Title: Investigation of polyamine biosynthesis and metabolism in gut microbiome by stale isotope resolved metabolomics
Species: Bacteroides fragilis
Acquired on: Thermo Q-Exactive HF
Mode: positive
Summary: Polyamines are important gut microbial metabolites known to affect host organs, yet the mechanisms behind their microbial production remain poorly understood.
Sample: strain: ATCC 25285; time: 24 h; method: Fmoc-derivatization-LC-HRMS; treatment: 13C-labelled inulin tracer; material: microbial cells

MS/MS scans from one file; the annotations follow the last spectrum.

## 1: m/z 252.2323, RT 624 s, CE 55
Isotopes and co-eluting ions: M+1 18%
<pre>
55.055:10.00 [C4H7+ (C12H23NO lost)]
57.071:7.78 [C4H9+ (C12H21NO lost)]
67.055:8.43 [C5H7+ (C11H23NO lost)]
69.071:18.58 [C5H9+ (C11H21NO lost)]
81.071:14.00 [C6H9+ (C10H21NO lost)]
95.086:12.72 [C7H11+ (C9H19NO lost)]
96.045:18.84 [C5H6NO+ (C11H24 lost)]
108.081:15.62 [C7H10N+ (C9H20O lost)]
109.065:12.71 [C7H9O+ (C9H21N lost)]
111.068:7.53
112.076:21.47 [C6H10NO+ (C10H20 lost)]
224.201:12.66 [C14H26NO+ (C2H4 lost)]
234.222:7.98 [C16H28N+ (H2O lost)]
252.232:100.00 [C16H30NO+ precursor]
</pre>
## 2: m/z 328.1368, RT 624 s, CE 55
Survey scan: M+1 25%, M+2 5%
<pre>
74.024:5.22 [C2H4NO2+]
89.043:6.78 [C4H9S+]
102.055:12.18 [C4H8NO2+]
178.078:51.90 [C14H10+•]
179.086:100.00 [C14H11+ (C5H11NO2S lost)]
180.089:5.21
</pre>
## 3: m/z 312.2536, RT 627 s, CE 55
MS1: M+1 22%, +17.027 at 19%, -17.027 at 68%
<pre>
55.055:50.15 [C4H7+]
57.071:53.76 [C4H9+]
67.055:36.50 [C5H7+]
69.071:100.00 [C5H9+]
81.071:43.77 [C6H9+]
83.086:59.67 [C6H11+]
95.086:50.24 [C7H11+]
121.102:32.35 [C9H13+ (C9H21NO3 lost)]
178.078:95.36
179.087:82.37
180.089:46.44
202.892:73.34
304.862:34.28
304.883:35.84
</pre>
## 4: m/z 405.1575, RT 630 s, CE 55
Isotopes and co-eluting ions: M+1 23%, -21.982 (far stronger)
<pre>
56.966:14.01
74.045:7.11
76.068:6.68
165.069:12.74
178.078:90.09 [C14H10+•]
179.086:100.00 [C14H11+]
180.089:20.54
183.829:6.76
202.972:16.89
202.984:28.20
273.044:7.18
304.874:31.79
365.101:9.05
376.017:7.09
</pre>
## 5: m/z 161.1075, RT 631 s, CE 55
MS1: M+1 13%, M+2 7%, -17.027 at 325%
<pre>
70.066:15.89 [C4H8N+ (C6H5N lost)]
105.070:4.04 [C8H9+ (C2H4N2 lost)]
114.055:5.48
117.070:8.15 [C9H9+ (CH4N2 lost)]
132.081:6.36 [C9H10N+ (CH3N lost)]
143.073:5.11
144.081:100.00 [C10H10N+ (NH3 lost)]
145.085:5.16
</pre>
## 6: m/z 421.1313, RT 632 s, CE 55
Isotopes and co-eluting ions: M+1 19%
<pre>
69.071:8.78 [C5H9+]
76.946:9.82
81.071:10.04 [C6H9+]
95.086:8.93 [C7H11+]
147.117:12.04 [C11H15+]
165.070:18.52 [C13H9+]
178.078:61.13 [C14H10+•]
179.086:100.00 [C14H11+]
180.089:11.62
181.065:10.66 [C13H9O+]
204.253:46.88
209.060:10.39 [C14H9O2+]
304.878:18.75
376.117:9.67
</pre>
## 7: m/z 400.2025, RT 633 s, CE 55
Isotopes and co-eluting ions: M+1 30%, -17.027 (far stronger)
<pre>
55.055:8.56 [C4H7+]
57.071:11.57 [C4H9+]
69.071:6.45 [C5H9+]
70.030:15.20 [C3H4NO+]
91.055:12.14 [C7H7+]
95.086:6.02 [C7H11+]
116.035:83.40
119.086:100.00 [C9H11+]
120.089:12.13
145.061:55.47
178.078:34.59 [C14H10+•]
179.086:52.20 [C14H11+]
180.089:9.11
296.296:4.71
</pre>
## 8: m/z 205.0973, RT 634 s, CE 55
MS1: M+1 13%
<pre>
117.070:7.21 [C9H9+ (C2H4N2O2 lost)]
132.081:11.97 [C9H10N+ (C2H3NO2 lost)]
143.073:5.32
144.081:100.00 [C10H10N+ (CH3NO2 lost)]
145.084:5.19
</pre>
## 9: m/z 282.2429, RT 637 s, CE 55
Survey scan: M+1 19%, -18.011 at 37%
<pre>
55.055:33.35 [C4H7+]
57.071:33.62 [C4H9+]
69.071:29.05 [C5H9+]
81.071:42.90 [C6H9+]
86.061:35.13 [C4H8NO+ (C13H24O lost)]
95.086:29.44 [C7H11+ (C10H21NO2 lost)]
96.045:25.88 [C5H6NO+ (C12H26O lost)]
110.061:100.00 [C6H8NO+ (C11H24O lost)]
134.097:34.91 [C9H12N+ (C8H20O2 lost)]
179.086:30.10
236.238:35.62 [C16H30N+ (CH2O2 lost)]
259.017:30.79
264.233:48.93 [C17H30NO+ (H2O lost)]
272.996:28.34
</pre>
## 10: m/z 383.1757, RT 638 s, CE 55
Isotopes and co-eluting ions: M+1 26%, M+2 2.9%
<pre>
132.081:4.38 [C9H10N+]
144.081:68.55 [C10H10N+]
156.081:6.51 [C11H10N+]
157.089:10.24 [C11H11N+•]
165.070:4.81 [C13H9+]
178.078:42.80 [C14H10+•]
179.086:100.00 [C14H11+]
180.089:5.80
</pre>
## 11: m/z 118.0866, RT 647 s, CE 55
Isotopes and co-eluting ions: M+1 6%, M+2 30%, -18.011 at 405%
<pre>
55.055:4.24 [C4H7+ (CH5NO2 lost)]
57.071:41.82 [C4H9+ (CH3NO2 lost)]
58.066:31.15 [C3H8N+ (C2H4O2 lost)]
59.074:27.86
62.024:79.30 [CH4NO2+ (C4H8 lost)]
72.082:15.88 [C4H10N+ (CH2O2 lost)]
91.055:9.58
95.050:6.77
118.087:100.00 [C5H12NO2+ precursor]
</pre>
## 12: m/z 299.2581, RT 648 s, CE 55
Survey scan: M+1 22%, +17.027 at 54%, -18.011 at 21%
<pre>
55.055:23.01 [C4H7+]
57.034:27.69 [C3H5O+]
57.071:100.00 [C4H9+]
67.055:19.03 [C5H7+]
69.071:31.08 [C5H9+]
71.086:28.25 [C5H11+]
81.071:36.60 [C6H9+]
83.086:14.20 [C6H11+]
85.102:18.92 [C6H13+]
93.070:8.27 [C7H9+]
95.086:33.33 [C7H11+]
109.102:12.45 [C8H13+ (C10H22O3 lost)]
178.078:30.74
179.086:23.01
</pre>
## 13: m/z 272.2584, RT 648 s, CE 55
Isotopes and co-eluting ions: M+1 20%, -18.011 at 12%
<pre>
55.055:30.10 [C4H7+]
57.071:14.07 [C4H9+]
60.045:17.57 [C2H6NO+]
69.071:35.60 [C5H9+]
71.086:7.57 [C5H11+]
72.045:4.55 [C3H6NO+]
83.086:28.12 [C6H11+ (C10H23NO2 lost)]
97.102:15.23 [C7H13+ (C9H21NO2 lost)]
212.237:100.00 [C14H30N+ (C2H4O2 lost)]
213.241:5.64
</pre>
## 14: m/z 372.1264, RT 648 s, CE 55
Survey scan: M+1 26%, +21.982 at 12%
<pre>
57.071:5.18 [C4H9+]
67.055:4.76 [C5H7+]
69.071:6.07 [C5H9+]
81.071:9.32 [C6H9+]
91.055:5.59 [C7H7+]
120.058:5.86
165.070:5.14 [C13H9+]
178.078:59.08 [C14H10+•]
179.086:100.00 [C14H11+ (C6H11NO4S lost)]
180.089:8.07
202.179:11.27
202.192:8.78
304.863:6.83
304.884:4.68
</pre>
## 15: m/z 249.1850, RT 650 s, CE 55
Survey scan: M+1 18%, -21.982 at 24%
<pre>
57.071:89.01 [C4H9+ (C12H16O2 lost)]
118.065:28.27
130.065:15.06
132.081:22.57
133.065:12.96 [C9H9O+ (C7H16O lost)]
137.060:45.39 [C8H9O2+ (C8H16 lost)]
144.081:12.85
146.060:43.70
159.092:13.07
161.096:18.05 [C11H13O+ (C5H12O lost)]
170.060:14.98
178.078:25.73
179.086:29.66
193.123:100.00 [C12H17O2+ (C4H8 lost)]
</pre>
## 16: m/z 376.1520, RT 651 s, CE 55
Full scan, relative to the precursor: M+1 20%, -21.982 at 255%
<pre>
56.966:9.91
81.070:8.50 [C6H9+]
123.117:8.30 [C9H15+]
153.070:7.14 [C12H9+]
178.078:73.29 [C14H10+•]
179.086:100.00 [C14H11+ (C7H12NNaO4 lost)]
181.065:9.86 [C13H9O+ (C8H14NNaO3 lost)]
203.040:8.50
206.070:7.15
241.054:12.12
273.043:18.53
304.861:9.53
304.882:23.79
330.188:7.75
</pre>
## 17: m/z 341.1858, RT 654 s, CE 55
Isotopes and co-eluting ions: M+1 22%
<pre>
84.081:14.23 [C5H10N+]
85.065:4.43 [C5H9O+]
93.037:4.48
102.092:7.98 [C5H12NO+]
178.078:29.42 [C14H10+•]
179.086:100.00 [C14H11+ (C6H14N2O3 lost)]
180.089:6.25
339.116:8.19
</pre>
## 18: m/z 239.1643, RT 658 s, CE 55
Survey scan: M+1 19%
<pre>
55.055:5.90 [C4H7+ (C10H16O3 lost)]
67.055:8.06 [C5H7+ (C9H16O3 lost)]
69.071:3.91 [C5H9+ (C9H14O3 lost)]
81.071:11.38 [C6H9+ (C8H14O3 lost)]
91.055:3.79 [C7H7+ (C7H16O3 lost)]
95.050:5.90 [C6H7O+ (C8H16O2 lost)]
95.086:4.20 [C7H11+ (C7H12O3 lost)]
105.070:4.45 [C8H9+ (C6H14O3 lost)]
109.065:3.45 [C7H9O+ (C7H14O2 lost)]
123.117:4.24 [C9H15+ (C5H8O3 lost)]
140.047:17.18 [C7H8O3+•]
153.055:3.63 [C8H9O3+ (C6H14 lost)]
211.170:4.56 [C13H23O2+ (CO lost)]
239.164:100.00 [C14H23O3+ precursor]
</pre>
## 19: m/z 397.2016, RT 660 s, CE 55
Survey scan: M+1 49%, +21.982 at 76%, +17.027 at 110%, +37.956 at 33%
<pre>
91.055:10.46 [C7H7+]
107.086:10.25 [C8H11+]
119.086:100.00 [C9H11+]
133.065:4.35 [C9H9O+]
135.081:4.00 [C9H11O+]
179.086:6.01 [C14H11+]
</pre>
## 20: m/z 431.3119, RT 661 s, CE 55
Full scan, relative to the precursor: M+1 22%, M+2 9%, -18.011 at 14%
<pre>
55.055:17.27 [C4H7+]
60.045:56.84 [C2H6NO+]
69.071:28.98 [C5H9+]
70.030:18.46 [C3H4NO+]
81.071:15.26 [C6H9+]
83.086:19.37 [C6H11+]
88.040:15.56 [C3H6NO2+]
95.086:15.98 [C7H11+]
97.102:12.60 [C7H13+]
106.050:86.52 [C3H8NO3+]
116.035:97.95 [C4H6NO3+]
121.102:12.14 [C9H13+]
145.061:100.00 [C5H9N2O3+]
178.078:13.66 [C14H10+•]
</pre>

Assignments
1 (252.2323): The ion is C16H30NO+.
2 (328.1368): Ion C19H22NO2S+, likely [M+H]+ of C19H21NO2S; structure open. Likely class: Fluorenes.
Structure candidates for C19H21NO2S [M+H]+, most likely first: 9H-fluoren-9-ylmethyl N-(3-methylsulfanylpropyl)carbamate, CSCCCNC(=O)OCC1c2ccccc2-c2ccccc21 (in silico): 21%; other: 79%
3 (312.2536): The ion is C18H34NO3+.
4 (405.1575): Ion C25H22N2NaO2+, likely [M+Na]+ of C25H22N2O2; structure open. Another ion of the same compound would help confirm this.
5 (161.1075): Ion C10H13N2+, likely [M+H]+ of C10H12N2; structure open.
Structure candidates for C10H12N2 [M+H]+, most likely first: Tryptamine, NCCc1c[nH]c2ccccc12: 20%; other: 80%
6 (421.1313): Ion C25H22KN2O2+, likely [M+K]+ of C25H22N2O2; structure open. Another ion of the same compound would help confirm this.
7 (400.2025): The ion is C25H26N3O2+. Another ion of the same compound would help confirm this.
8 (205.0973): Ion C11H13N2O2+, likely [M+H]+ of C11H12N2O2; structure open.
9 (282.2429): The ion is C17H32NO2+.
10 (383.1757): Ion C25H23N2O2+, likely [M+H]+ of C25H22N2O2; structure open.
Structure candidates for C25H22N2O2 [M+H]+, most likely first: 9H-fluoren-9-ylmethyl N-[2-(1H-indol-3-yl)ethyl]carbamate, O=C(NCCc1c[nH]c2ccccc12)OCC1c2ccccc2-c2ccccc21 (in silico): 14%; other: 86%
11 (118.0866): The ion is C5H12NO2+.
12 (299.2581): The ion is C18H35O3+.
13 (272.2584): Ion C16H34NO2+, likely [M+H]+ of C16H33NO2; structure open.
14 (372.1264): The ion is C20H22NO4S+.
15 (249.1850): The ion is C16H25O2+.
Structure candidates for C16H24O2 [M+H]+, most likely first: 3',5'-Bis(tert-butyl)-4'-hydroxyacetophenone, CC(=O)c1cc(C(C)(C)C)c(O)c(C(C)(C)C)c1: 19%; other: 81%
16 (376.1520): The ion is C21H23NNaO4+. Another ion of the same compound would help confirm this.
17 (341.1858): The ion is C20H25N2O3+. Likely class: Fluorenes.
Structure candidates for C20H21NO3 [M+NH4]+, most likely first: Fmoc-Prolinol, O=C(OCC1c2ccccc2-c2ccccc21)N1CCCC1CO: 17%; other: 83%
18 (239.1643): Ion C14H23O3+, likely [M+H]+ of C14H22O3; structure open.
Structure candidates for C14H22O3 [M+H]+, most likely first: CCCCCCCCc1cc(OC)cc(=O)o1 (in silico): 15%; other: 85%
19 (397.2016): The ion is C24H29O5+.
Structure candidates for C24H30O6 [M+H-H2O]+, most likely first: Dimethyldibenzylidene sorbitol, Cc1ccc(C2OC3COC(c4ccc(C)c(C)c4)OC3C(C(O)CO)O2)cc1C: 21%; Cc1ccc(C)c(C2OC3COC(c4cc(C)ccc4C)OC3C(C(O)CO)O2)c1: 7%; other: 72%
20 (431.3119): Ion C22H43N2O6+, likely [M+H]+ of C22H42N2O6; structure open. Likely class: Carboxylic acids and derivatives.
Structure candidates for C22H42N2O6 [M+H]+, most likely first: N-3-hydroxy-13-methyl-hexadecanoyl glycyl-serine, CC(C)CCCCCCCCCCCC(O)CC(=O)NCC(=O)NC(CO)C(=O)O: 10%; other: 90%
